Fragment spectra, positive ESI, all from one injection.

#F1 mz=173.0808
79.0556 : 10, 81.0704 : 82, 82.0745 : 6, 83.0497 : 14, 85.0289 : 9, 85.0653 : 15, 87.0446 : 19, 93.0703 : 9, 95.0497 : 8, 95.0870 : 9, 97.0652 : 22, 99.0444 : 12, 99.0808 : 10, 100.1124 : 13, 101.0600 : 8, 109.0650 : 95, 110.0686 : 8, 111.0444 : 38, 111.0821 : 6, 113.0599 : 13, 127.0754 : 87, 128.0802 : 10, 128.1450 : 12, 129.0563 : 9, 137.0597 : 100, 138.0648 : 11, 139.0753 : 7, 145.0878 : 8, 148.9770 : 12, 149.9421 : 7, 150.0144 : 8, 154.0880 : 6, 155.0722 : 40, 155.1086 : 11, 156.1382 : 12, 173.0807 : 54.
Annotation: Ion formula C8H13O4+; adduct and structure open. (p = 0.96). It comes off at 77 s.

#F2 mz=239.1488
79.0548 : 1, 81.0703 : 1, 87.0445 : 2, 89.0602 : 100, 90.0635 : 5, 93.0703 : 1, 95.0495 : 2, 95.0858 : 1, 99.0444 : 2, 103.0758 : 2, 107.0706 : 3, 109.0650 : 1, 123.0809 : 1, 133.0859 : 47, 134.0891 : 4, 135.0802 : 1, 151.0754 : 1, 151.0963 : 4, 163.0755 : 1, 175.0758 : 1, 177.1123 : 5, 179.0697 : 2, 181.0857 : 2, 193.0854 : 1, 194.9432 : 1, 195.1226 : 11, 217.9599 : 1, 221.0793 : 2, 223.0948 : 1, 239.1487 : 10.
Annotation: Ion formula C10H23O6+; adduct and structure open. Class: Organooxygen compounds. Possibly formed in the source. (p = 1.00). It comes off at 77 s.

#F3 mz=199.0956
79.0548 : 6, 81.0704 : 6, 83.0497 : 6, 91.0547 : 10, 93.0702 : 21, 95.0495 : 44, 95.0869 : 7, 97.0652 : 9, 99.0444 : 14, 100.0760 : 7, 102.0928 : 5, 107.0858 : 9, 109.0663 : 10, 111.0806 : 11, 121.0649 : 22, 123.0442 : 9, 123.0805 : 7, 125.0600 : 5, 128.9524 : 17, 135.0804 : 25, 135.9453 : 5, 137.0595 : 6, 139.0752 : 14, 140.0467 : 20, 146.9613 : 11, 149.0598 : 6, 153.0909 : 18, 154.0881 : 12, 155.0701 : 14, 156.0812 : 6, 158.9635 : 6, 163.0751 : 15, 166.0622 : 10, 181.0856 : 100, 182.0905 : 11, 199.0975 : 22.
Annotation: Fragment formulas: 181.0856 C10H13O3+, 153.0909 C9H13O2+, 135.0804 C9H11O+, 121.0649 C8H9O+, 95.0495 C6H7O+, 93.0702 C7H9+. Likely formula C10H14O4 ([M+H]+, ion C10H15O4+). (p = 0.88). It comes off at 73 s.

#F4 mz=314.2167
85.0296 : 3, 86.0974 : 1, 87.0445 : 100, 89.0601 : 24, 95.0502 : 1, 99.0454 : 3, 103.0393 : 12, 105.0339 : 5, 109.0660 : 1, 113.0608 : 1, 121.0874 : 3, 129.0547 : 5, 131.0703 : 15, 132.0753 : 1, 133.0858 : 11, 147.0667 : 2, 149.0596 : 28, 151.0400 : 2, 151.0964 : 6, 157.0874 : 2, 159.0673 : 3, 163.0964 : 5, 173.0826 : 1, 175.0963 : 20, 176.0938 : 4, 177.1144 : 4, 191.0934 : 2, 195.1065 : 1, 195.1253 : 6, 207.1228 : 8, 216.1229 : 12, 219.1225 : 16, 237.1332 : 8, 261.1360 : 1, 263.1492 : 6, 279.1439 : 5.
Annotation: Ion formula C13H32NO7+; adduct and structure open. This ion alone may not settle the call. (p = 0.91). It comes off at 73 s.

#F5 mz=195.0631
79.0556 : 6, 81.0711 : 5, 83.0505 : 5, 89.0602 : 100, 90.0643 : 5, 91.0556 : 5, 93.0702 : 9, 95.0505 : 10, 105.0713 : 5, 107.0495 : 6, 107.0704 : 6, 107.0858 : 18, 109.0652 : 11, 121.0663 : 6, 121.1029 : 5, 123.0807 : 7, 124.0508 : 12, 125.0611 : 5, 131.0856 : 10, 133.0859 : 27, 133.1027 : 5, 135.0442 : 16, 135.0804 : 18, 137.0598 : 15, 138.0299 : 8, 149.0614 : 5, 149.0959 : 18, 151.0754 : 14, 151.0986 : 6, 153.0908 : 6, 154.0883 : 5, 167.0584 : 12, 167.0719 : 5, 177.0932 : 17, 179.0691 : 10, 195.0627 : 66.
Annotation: Ion formula C8H12NaO4+; adduct and structure open. This ion alone may not settle the call. (p = 0.94). It comes off at 74 s.

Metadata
Source given for the study: environmental samples
Acquired on: Q Exactive
Material: surface swab
Setting: roommates apartment
Extract: 50% ethanol swab
Study: MS Human Habitat Group 4
